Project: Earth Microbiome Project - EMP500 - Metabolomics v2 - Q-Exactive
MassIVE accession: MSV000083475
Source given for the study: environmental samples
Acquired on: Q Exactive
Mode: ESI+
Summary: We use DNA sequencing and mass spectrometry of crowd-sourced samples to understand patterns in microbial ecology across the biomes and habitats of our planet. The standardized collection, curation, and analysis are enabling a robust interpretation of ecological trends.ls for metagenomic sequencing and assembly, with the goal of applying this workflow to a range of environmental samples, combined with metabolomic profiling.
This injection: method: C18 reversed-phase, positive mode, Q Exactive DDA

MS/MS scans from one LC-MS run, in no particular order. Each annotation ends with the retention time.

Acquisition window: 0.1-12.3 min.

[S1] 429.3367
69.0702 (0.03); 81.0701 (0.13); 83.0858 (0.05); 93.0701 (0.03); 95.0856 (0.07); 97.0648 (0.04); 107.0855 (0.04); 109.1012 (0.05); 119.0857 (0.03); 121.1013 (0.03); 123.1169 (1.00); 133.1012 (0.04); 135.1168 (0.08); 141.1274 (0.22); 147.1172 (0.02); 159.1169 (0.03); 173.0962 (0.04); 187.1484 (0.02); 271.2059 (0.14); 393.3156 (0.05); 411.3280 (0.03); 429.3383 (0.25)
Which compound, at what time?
C28H45O3+; most likely C28H44O3 as [M+H]+. No structure assigned. Likely class: Steroids and steroid derivatives. Confidence 0.83. Observed at 6.2 min.
Assigned peaks: 81.0701 C6H9+; 83.0858 C6H11+; 95.0856 C7H11+; 97.0648 C6H9O+; 109.1012 C8H13+; 123.1169 C9H15+; 141.1274 C9H17O+; 271.2059 C19H27O+ (loss of C9H18O2); 393.3156 C28H41O+ (loss of 2 H2O); 429.3383 precursor

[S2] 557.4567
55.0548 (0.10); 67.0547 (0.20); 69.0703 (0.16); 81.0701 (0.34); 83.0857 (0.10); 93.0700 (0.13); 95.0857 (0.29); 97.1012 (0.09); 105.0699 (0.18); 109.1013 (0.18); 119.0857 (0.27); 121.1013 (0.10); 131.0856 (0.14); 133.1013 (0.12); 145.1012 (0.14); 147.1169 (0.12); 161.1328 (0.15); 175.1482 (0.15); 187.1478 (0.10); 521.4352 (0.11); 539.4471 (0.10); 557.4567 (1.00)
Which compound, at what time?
Composition C36H61O4+; not identified further. Likely class: Fatty Acyls. Confidence 1.00. Observed at 6.4 min.
Assigned peaks: 55.0548 C4H7+; 67.0547 C5H7+; 69.0703 C5H9+; 81.0701 C6H9+; 83.0857 C6H11+; 93.0700 C7H9+; 95.0857 C7H11+; 97.1012 C7H13+; 105.0699 C8H9+; 109.1013 C8H13+; 119.0857 C9H11+; 131.0856 C10H11+; 145.1012 C11H13+; 161.1328 C12H17+; 175.1482 C13H19+; 187.1478 C14H19+; 521.4352 C36H57O2+ (loss of 2 H2O); 539.4471 C36H59O3+ (loss of H2O); 557.4567 precursor

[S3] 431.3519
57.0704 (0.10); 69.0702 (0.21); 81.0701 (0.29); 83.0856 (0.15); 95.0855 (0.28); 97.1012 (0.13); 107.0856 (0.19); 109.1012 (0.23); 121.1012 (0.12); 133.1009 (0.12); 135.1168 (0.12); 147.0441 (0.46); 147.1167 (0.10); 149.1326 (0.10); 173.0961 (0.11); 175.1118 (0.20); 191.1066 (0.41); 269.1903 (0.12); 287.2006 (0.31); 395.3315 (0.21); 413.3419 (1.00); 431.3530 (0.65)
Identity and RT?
C28H47O3+; most likely C28H46O3 as [M+H]+. No structure assigned. Likely class: Steroids and steroid derivatives. Confidence 0.73. Observed at 6.7 min.
Assigned peaks: 57.0704 C4H9+; 69.0702 C5H9+; 81.0701 C6H9+; 83.0856 C6H11+; 95.0855 C7H11+; 97.1012 C7H13+; 107.0856 C8H11+; 109.1012 C8H13+; 147.0441 C9H7O2+; 149.1326 C11H17+; 173.0961 C12H13O+; 175.1118 C12H15O+; 191.1066 C12H15O2+; 287.2006 C19H27O2+ (loss of C9H20O); 395.3315 C28H43O+ (loss of 2 H2O); 413.3419 C28H45O2+ (loss of H2O); 431.3530 precursor

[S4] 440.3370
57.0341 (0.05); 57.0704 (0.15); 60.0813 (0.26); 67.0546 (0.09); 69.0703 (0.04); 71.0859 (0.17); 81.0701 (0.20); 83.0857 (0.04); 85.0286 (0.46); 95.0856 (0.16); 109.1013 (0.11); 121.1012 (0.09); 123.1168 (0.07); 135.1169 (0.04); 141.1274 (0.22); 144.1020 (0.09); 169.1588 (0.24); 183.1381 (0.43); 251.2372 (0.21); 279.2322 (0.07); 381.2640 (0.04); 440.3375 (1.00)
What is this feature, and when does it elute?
[M+H]+ of CAR 18:2;O, C25H45NO5 (rule-based lipid annotation). The places of the oxygens and of any double bond are not determined. Observed at 5.9 min.
Assigned peaks: 57.0341 C3H5O+; 57.0704 C4H9+; 60.0813 C3H10N+; 67.0546 C5H7+; 69.0703 C5H9+; 71.0859 C5H11+; 81.0701 C6H9+; 83.0857 C6H11+; 85.0286 C4H5O2+; 95.0856 C7H11+; 109.1013 C8H13+; 123.1168 C9H15+; 141.1274 C9H17O+; 144.1020 C7H14NO2+; 169.1588 C11H21O+; 183.1381 C11H19O2+; 251.2372 C17H31O+ (loss of C8H15NO4); 279.2322 C18H31O2+ (loss of C7H15NO3); 381.2640 C22H37O5+ (loss of C3H9N); 440.3375 precursor

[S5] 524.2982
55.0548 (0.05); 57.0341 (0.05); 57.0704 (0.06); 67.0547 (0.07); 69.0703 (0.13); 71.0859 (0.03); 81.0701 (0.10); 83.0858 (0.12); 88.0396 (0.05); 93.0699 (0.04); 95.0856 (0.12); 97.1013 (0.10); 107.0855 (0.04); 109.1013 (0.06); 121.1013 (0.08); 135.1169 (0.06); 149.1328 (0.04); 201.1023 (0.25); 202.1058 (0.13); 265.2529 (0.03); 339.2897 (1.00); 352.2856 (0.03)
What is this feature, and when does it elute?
Composition C24H47NO9P+; not identified further. Likely class: Glycerophospholipids. Confidence 1.00. Observed at 6.1 min.
Assigned peaks: 55.0548 C4H7+; 57.0341 C3H5O+; 57.0704 C4H9+; 67.0547 C5H7+; 69.0703 C5H9+; 81.0701 C6H9+; 83.0858 C6H11+; 88.0396 C3H6NO2+; 95.0856 C7H11+; 97.1013 C7H13+; 107.0855 C8H11+; 109.1013 C8H13+; 339.2897 C21H39O3+ (loss of C3H8NO6P)

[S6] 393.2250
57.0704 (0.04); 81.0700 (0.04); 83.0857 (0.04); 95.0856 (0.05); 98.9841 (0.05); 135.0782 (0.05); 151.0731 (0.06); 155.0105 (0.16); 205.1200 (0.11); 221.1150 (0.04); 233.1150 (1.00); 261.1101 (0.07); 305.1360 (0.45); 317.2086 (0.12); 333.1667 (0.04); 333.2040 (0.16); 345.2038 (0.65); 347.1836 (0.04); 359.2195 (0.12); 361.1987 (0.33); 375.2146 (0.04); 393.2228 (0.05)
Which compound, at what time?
C20H34NaO6+; most likely C20H34O6 as [M+Na]+. No structure assigned. Confidence 0.99. Observed at 6.5 min.
Assigned peaks: 57.0704 C4H9+; 95.0856 C7H11+; 135.0782 C7H12NaO+; 151.0731 C7H12NaO2+; 205.1200 C11H18NaO2+ (loss of C9H16O4); 233.1150 C12H18NaO3+ (loss of C8H16O3); 261.1101 C13H18NaO4+ (loss of C7H16O2); 305.1360 C15H22NaO5+ (loss of C5H12O); 317.2086 C18H30NaO3+ (loss of C2H4O3); 333.2040 C18H30NaO4+ (loss of C2H4O2); 345.2038 C19H30NaO4+ (loss of CH4O2); 361.1987 C19H30NaO5+ (loss of CH4O); 393.2228 precursor

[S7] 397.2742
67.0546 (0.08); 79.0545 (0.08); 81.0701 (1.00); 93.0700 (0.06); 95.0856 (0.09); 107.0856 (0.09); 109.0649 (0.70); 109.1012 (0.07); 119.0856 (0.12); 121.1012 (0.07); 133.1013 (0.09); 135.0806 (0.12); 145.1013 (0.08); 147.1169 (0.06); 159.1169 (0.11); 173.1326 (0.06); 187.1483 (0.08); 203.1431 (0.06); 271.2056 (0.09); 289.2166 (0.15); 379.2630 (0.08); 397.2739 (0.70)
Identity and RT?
Composition C26H37O3+; not identified further. Likely class: Steroids and steroid derivatives. Confidence 1.00. Observed at 6.6 min.
Assigned peaks: 67.0546 C5H7+; 79.0545 C6H7+; 81.0701 C6H9+; 93.0700 C7H9+; 95.0856 C7H11+; 107.0856 C8H11+; 109.0649 C7H9O+; 109.1012 C8H13+; 119.0856 C9H11+; 135.0806 C9H11O+; 145.1013 C11H13+; 159.1169 C12H15+; 173.1326 C13H17+; 187.1483 C14H19+; 203.1431 C14H19O+ (loss of C12H18O2); 271.2056 C19H27O+ (loss of C7H10O2); 289.2166 C19H29O2+ (loss of C7H8O); 379.2630 C26H35O2+ (loss of H2O); 397.2739 precursor

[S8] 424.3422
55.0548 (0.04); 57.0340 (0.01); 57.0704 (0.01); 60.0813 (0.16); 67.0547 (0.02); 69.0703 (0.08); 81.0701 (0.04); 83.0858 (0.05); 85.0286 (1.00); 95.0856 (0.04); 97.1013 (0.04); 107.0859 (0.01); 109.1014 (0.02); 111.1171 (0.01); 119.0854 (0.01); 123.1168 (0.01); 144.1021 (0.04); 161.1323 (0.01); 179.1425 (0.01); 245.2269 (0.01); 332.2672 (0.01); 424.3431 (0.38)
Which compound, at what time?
Composition C25H46NO4+; not identified further. Likely class: Fatty Acyls. Confidence 1.00. Observed at 6.6 min.
Assigned peaks: 60.0813 C3H10N+; 69.0703 C5H9+; 83.0858 C6H11+; 85.0286 C4H5O2+; 424.3431 precursor

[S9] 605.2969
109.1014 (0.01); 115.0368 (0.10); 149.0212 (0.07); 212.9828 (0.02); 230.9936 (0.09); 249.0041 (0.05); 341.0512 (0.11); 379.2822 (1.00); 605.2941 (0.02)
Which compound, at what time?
C27H50NaO11S+; most likely C27H50O11S as [M+Na]+. No structure assigned. Likely class: Glycerolipids. Confidence 0.96. Observed at 6.1 min.
Assigned peaks: 115.0368 C3H8NaO3+; 149.0212 C6H6NaO3+; 230.9936 C6H8NaO6S+; 341.0512 C9H18NaO10S+; 379.2822 C21H40NaO4+; 605.2941 precursor

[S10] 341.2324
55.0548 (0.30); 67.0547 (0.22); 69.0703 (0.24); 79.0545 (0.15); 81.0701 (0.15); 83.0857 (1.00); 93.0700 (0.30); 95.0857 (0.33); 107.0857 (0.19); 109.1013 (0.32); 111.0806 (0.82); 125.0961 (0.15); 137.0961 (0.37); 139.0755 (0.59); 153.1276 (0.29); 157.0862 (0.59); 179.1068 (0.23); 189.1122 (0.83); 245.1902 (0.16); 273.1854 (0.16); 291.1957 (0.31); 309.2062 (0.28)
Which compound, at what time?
Composition C19H33O5+; not identified further. Confidence 0.98. Observed at 6.4 min.
Assigned peaks: 55.0548 C4H7+; 67.0547 C5H7+; 69.0703 C5H9+; 79.0545 C6H7+; 81.0701 C6H9+; 83.0857 C6H11+; 93.0700 C7H9+; 95.0857 C7H11+; 107.0857 C8H11+; 109.1013 C8H13+; 111.0806 C7H11O+; 125.0961 C8H13O+; 137.0961 C9H13O+; 139.0755 C8H11O2+; 153.1276 C10H17O+ (loss of C9H16O4); 157.0862 C8H13O3+ (loss of C11H20O2); 179.1068 C11H15O2+ (loss of C8H18O3); 189.1122 C9H17O4+ (loss of C10H16O); 245.1902 C17H25O+ (loss of C2H8O4); 273.1854 C18H25O2+ (loss of CH8O3); 291.1957 C18H27O3+ (loss of CH6O2); 309.2062 C18H29O4+ (loss of CH4O)

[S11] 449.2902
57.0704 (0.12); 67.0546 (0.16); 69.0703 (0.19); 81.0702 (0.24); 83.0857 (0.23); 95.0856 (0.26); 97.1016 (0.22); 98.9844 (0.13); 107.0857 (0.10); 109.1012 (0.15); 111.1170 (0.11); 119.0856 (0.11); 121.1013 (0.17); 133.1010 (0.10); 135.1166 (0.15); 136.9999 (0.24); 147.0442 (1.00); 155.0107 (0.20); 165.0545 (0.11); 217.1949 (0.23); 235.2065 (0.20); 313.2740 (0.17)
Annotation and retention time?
C26H41O6+; most likely C26H40O6 as [M+H]+. No structure assigned. Confidence 0.98. Observed at 6.6 min.
Assigned peaks: 57.0704 C4H9+; 67.0546 C5H7+; 69.0703 C5H9+; 81.0702 C6H9+; 83.0857 C6H11+; 95.0856 C7H11+; 97.1016 C7H13+; 107.0857 C8H11+; 109.1012 C8H13+; 111.1170 C8H15+; 119.0856 C9H11+; 147.0442 C9H7O2+; 165.0545 C9H9O3+; 217.1949 C16H25+; 235.2065 C16H27O+; 313.2740 C19H37O3+ (loss of C7H4O3)

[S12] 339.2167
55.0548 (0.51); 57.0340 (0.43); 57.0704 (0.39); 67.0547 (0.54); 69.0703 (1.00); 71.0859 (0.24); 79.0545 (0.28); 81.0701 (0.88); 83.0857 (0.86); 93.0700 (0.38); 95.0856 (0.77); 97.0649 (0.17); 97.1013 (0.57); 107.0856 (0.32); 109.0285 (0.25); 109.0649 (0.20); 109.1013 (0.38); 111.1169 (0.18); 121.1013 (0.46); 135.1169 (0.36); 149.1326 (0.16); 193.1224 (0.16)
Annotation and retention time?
Composition C19H31O5+; not identified further. Confidence 0.99. Observed at 5.8 min.
Assigned peaks: 55.0548 C4H7+; 57.0340 C3H5O+; 57.0704 C4H9+; 67.0547 C5H7+; 69.0703 C5H9+; 71.0859 C5H11+; 79.0545 C6H7+; 81.0701 C6H9+; 83.0857 C6H11+; 93.0700 C7H9+; 95.0856 C7H11+; 97.0649 C6H9O+; 97.1013 C7H13+; 107.0856 C8H11+; 109.0285 C6H5O2+; 109.0649 C7H9O+; 109.1013 C8H13+; 111.1169 C8H15+; 149.1326 C11H17+ (loss of C8H14O5); 193.1224 C12H17O2+ (loss of C7H14O3)

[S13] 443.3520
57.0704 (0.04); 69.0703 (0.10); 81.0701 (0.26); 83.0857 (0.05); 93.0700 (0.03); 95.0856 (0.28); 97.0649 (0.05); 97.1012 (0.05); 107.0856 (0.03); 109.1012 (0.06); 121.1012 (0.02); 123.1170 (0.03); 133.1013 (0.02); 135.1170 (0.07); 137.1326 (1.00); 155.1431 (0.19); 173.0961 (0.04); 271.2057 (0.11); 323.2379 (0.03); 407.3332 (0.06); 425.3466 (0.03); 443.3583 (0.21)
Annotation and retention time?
Composition C29H47O3+; not identified further. Likely class: Steroids and steroid derivatives. Confidence 1.00. Observed at 6.6 min.
Assigned peaks: 69.0703 C5H9+; 81.0701 C6H9+; 83.0857 C6H11+; 95.0856 C7H11+; 97.0649 C6H9O+; 97.1012 C7H13+; 109.1012 C8H13+; 137.1326 C10H17+; 155.1431 C10H19O+; 271.2057 C19H27O+ (loss of C10H20O2)

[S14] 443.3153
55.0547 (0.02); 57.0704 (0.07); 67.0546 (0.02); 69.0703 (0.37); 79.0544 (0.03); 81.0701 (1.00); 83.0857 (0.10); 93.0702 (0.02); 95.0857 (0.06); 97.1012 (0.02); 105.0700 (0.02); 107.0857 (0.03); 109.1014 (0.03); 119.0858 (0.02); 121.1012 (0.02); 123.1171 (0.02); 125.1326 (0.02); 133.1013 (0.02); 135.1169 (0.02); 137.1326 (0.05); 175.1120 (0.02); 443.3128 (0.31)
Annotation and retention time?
C28H43O4+; most likely C28H42O4 as [M+H]+. No structure assigned. Confidence 0.85. Observed at 6.5 min.
Assigned peaks: 57.0704 C4H9+; 69.0703 C5H9+; 81.0701 C6H9+; 83.0857 C6H11+; 95.0857 C7H11+; 137.1326 C10H17+; 443.3128 precursor

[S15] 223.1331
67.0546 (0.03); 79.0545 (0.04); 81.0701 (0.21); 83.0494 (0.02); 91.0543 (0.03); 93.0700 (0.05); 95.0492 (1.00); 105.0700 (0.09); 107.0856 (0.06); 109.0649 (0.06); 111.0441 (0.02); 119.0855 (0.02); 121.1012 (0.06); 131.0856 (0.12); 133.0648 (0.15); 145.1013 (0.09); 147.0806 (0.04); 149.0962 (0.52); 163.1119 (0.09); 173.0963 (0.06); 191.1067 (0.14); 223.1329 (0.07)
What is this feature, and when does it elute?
Composition C13H19O3+; not identified further. Confidence 1.00. Observed at 6.5 min.
Assigned peaks: 79.0545 C6H7+ (loss of C7H12O3); 81.0701 C6H9+ (loss of C7H10O3); 93.0700 C7H9+ (loss of C6H10O3); 95.0492 C6H7O+ (loss of C7H12O2); 105.0700 C8H9+ (loss of C5H10O3); 107.0856 C8H11+ (loss of C5H8O3); 109.0649 C7H9O+ (loss of C6H10O2); 131.0856 C10H11+ (loss of C3H8O3); 133.0648 C9H9O+ (loss of C4H10O2); 145.1013 C11H13+ (loss of C2H6O3); 149.0962 C10H13O+ (loss of C3H6O2); 163.1119 C11H15O+ (loss of C2H4O2); 173.0963 C12H13O+ (loss of CH6O2); 191.1067 C12H15O2+ (loss of CH4O); 223.1329 precursor

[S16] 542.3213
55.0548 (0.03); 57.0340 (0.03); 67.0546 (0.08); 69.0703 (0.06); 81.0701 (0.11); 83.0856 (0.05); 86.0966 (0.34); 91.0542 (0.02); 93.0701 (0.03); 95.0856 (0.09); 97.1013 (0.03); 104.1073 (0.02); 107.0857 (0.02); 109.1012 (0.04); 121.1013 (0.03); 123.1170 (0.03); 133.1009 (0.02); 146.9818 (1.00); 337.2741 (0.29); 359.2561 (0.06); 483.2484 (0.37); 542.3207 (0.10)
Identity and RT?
C26H50NNaO7P+; most likely C26H50NO7P as [M+Na]+. No structure assigned. Likely class: Glycerophospholipids. Confidence 0.97. Observed at 6.0 min.
Assigned peaks: 67.0546 C5H7+; 69.0703 C5H9+; 81.0701 C6H9+; 83.0856 C6H11+; 86.0966 C5H12N+; 95.0856 C7H11+; 109.1012 C8H13+; 146.9818 C2H5NaO4P+; 337.2741 C21H37O3+; 359.2561 C21H36NaO3+ (loss of C5H14NO4P); 483.2484 C23H41NaO7P+ (loss of C3H9N); 542.3207 precursor

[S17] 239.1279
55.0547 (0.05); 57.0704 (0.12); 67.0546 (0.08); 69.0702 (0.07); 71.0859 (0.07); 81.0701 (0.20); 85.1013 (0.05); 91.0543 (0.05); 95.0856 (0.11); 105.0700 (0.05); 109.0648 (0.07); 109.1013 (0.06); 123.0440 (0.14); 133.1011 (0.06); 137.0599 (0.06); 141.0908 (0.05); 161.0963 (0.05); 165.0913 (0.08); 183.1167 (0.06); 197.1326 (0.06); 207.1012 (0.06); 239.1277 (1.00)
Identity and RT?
C13H19O4+; most likely C13H18O4 as [M+H]+. No structure assigned. Confidence 0.96. Observed at 6.1 min.
Assigned peaks: 55.0547 C4H7+ (loss of C9H12O4); 57.0704 C4H9+ (loss of C9H10O4); 67.0546 C5H7+ (loss of C8H12O4); 69.0702 C5H9+ (loss of C8H10O4); 71.0859 C5H11+ (loss of C8H8O4); 81.0701 C6H9+ (loss of C7H10O4); 85.1013 C6H13+ (loss of C7H6O4); 91.0543 C7H7+ (loss of C6H12O4); 95.0856 C7H11+ (loss of C6H8O4); 105.0700 C8H9+ (loss of C5H10O4); 109.0648 C7H9O+ (loss of C6H10O3); 109.1013 C8H13+ (loss of C5H6O4); 123.0440 C7H7O2+ (loss of C6H12O2); 137.0599 C8H9O2+ (loss of C5H10O2); 141.0908 C8H13O2+ (loss of C5H6O2); 161.0963 C11H13O+ (loss of C2H6O3); 165.0913 C10H13O2+ (loss of C3H6O2); 207.1012 C12H15O3+ (loss of CH4O); 239.1277 precursor

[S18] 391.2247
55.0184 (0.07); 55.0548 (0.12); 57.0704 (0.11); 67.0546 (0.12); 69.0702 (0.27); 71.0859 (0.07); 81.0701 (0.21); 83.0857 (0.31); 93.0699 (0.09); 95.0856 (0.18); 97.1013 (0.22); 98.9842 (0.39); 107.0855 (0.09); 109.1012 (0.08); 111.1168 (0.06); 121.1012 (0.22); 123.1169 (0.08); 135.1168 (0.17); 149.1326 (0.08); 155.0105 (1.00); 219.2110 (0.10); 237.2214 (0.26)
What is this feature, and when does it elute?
Composition C21H36KO4+; not identified further. This ion alone may not settle the call. Confidence 0.92. Observed at 6.3 min.
Assigned peaks: 55.0184 C3H3O+; 55.0548 C4H7+; 57.0704 C4H9+; 67.0546 C5H7+; 69.0702 C5H9+; 71.0859 C5H11+; 81.0701 C6H9+; 83.0857 C6H11+; 93.0699 C7H9+; 95.0856 C7H11+; 97.1013 C7H13+; 98.9842 C2H4KO2+; 107.0855 C8H11+; 109.1012 C8H13+; 111.1168 C8H15+; 123.1169 C9H15+; 149.1326 C11H17+; 155.0105 C5H8KO3+; 219.2110 C16H27+ (loss of C5H9KO4); 237.2214 C16H29O+ (loss of C5H7KO3)

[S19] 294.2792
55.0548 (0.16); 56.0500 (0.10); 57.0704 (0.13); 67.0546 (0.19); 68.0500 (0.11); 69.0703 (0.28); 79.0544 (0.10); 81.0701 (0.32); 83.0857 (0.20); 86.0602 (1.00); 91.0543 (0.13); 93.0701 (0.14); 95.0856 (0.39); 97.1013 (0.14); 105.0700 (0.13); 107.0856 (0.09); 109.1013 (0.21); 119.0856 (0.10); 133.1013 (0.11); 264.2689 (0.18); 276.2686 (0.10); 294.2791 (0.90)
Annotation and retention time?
Composition C19H36NO+; not identified further. Confidence 0.99. Observed at 6.1 min.
Assigned peaks: 55.0548 C4H7+; 56.0500 C3H6N+; 57.0704 C4H9+; 67.0546 C5H7+; 68.0500 C4H6N+; 69.0703 C5H9+; 79.0544 C6H7+; 81.0701 C6H9+; 83.0857 C6H11+; 86.0602 C4H8NO+; 91.0543 C7H7+; 93.0701 C7H9+; 95.0856 C7H11+ (loss of C12H25NO); 97.1013 C7H13+ (loss of C12H23NO); 105.0700 C8H9+ (loss of C11H27NO); 107.0856 C8H11+ (loss of C11H25NO); 109.1013 C8H13+ (loss of C11H23NO); 119.0856 C9H11+ (loss of C10H25NO); 264.2689 C18H34N+ (loss of CH2O); 276.2686 C19H34N+ (loss of H2O); 294.2791 precursor

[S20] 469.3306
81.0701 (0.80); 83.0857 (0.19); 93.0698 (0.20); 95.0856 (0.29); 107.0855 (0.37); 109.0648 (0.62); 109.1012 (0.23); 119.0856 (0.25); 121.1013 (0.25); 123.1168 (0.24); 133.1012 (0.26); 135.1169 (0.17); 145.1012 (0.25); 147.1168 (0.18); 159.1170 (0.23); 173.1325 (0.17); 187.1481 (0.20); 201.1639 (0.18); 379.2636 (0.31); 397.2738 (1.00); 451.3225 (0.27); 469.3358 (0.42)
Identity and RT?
Composition C30H45O4+; not identified further. Confidence 1.00. Observed at 6.6 min.
Assigned peaks: 81.0701 C6H9+; 83.0857 C6H11+; 93.0698 C7H9+; 95.0856 C7H11+; 107.0855 C8H11+; 109.0648 C7H9O+; 109.1012 C8H13+; 119.0856 C9H11+; 123.1168 C9H15+; 145.1012 C11H13+; 159.1170 C12H15+; 173.1325 C13H17+; 187.1481 C14H19+; 201.1639 C15H21+; 379.2636 C26H35O2+ (loss of C4H10O2); 397.2738 C26H37O3+ (loss of C4H8O); 469.3358 precursor

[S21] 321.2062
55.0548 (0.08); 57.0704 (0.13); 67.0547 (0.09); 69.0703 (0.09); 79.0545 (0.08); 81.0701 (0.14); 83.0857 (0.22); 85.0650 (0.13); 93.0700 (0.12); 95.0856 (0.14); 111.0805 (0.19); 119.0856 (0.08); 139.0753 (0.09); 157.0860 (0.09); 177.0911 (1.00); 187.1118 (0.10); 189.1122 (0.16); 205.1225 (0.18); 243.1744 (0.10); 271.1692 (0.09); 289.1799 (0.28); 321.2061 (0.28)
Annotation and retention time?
C19H29O4+; most likely C19H28O4 as [M+H]+. No structure assigned. Confidence 0.79. Observed at 6.2 min.
Assigned peaks: 55.0548 C4H7+; 57.0704 C4H9+; 67.0547 C5H7+; 69.0703 C5H9+; 79.0545 C6H7+; 81.0701 C6H9+; 83.0857 C6H11+; 85.0650 C5H9O+; 93.0700 C7H9+; 95.0856 C7H11+; 111.0805 C7H11O+; 119.0856 C9H11+; 139.0753 C8H11O2+ (loss of C11H18O2); 157.0860 C8H13O3+ (loss of C11H16O); 177.0911 C11H13O2+ (loss of C8H16O2); 187.1118 C13H15O+ (loss of C6H14O3); 189.1122 C9H17O4+ (loss of C10H12); 205.1225 C13H17O2+ (loss of C6H12O2); 243.1744 C17H23O+ (loss of C2H6O3); 271.1692 C18H23O2+ (loss of CH6O2); 289.1799 C18H25O3+ (loss of CH4O); 321.2061 precursor

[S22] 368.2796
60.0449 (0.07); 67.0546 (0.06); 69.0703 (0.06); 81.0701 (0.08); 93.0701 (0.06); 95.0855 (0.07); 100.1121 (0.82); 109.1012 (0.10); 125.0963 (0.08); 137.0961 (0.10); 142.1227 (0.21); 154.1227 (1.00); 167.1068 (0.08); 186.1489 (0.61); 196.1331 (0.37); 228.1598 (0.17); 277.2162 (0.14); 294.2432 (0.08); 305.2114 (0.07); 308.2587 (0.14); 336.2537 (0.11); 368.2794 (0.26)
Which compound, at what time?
Composition C21H38NO4+; not identified further. Confidence 0.98. Observed at 6.6 min.
Assigned peaks: 60.0449 C2H6NO+; 67.0546 C5H7+; 69.0703 C5H9+; 81.0701 C6H9+; 93.0701 C7H9+; 95.0855 C7H11+; 100.1121 C6H14N+; 109.1012 C8H13+; 125.0963 C8H13O+; 137.0961 C9H13O+; 142.1227 C8H16NO+; 154.1227 C9H16NO+; 167.1068 C10H15O2+; 186.1489 C10H20NO2+ (loss of C11H18O2); 196.1331 C11H18NO2+ (loss of C10H20O2); 228.1598 C12H22NO3+ (loss of C9H16O); 277.2162 C18H29O2+ (loss of C3H9NO2); 294.2432 C18H32NO2+ (loss of C3H6O2); 305.2114 C19H29O3+ (loss of C2H9NO); 308.2587 C19H34NO2+ (loss of C2H4O2); 336.2537 C20H34NO3+ (loss of CH4O); 368.2794 precursor
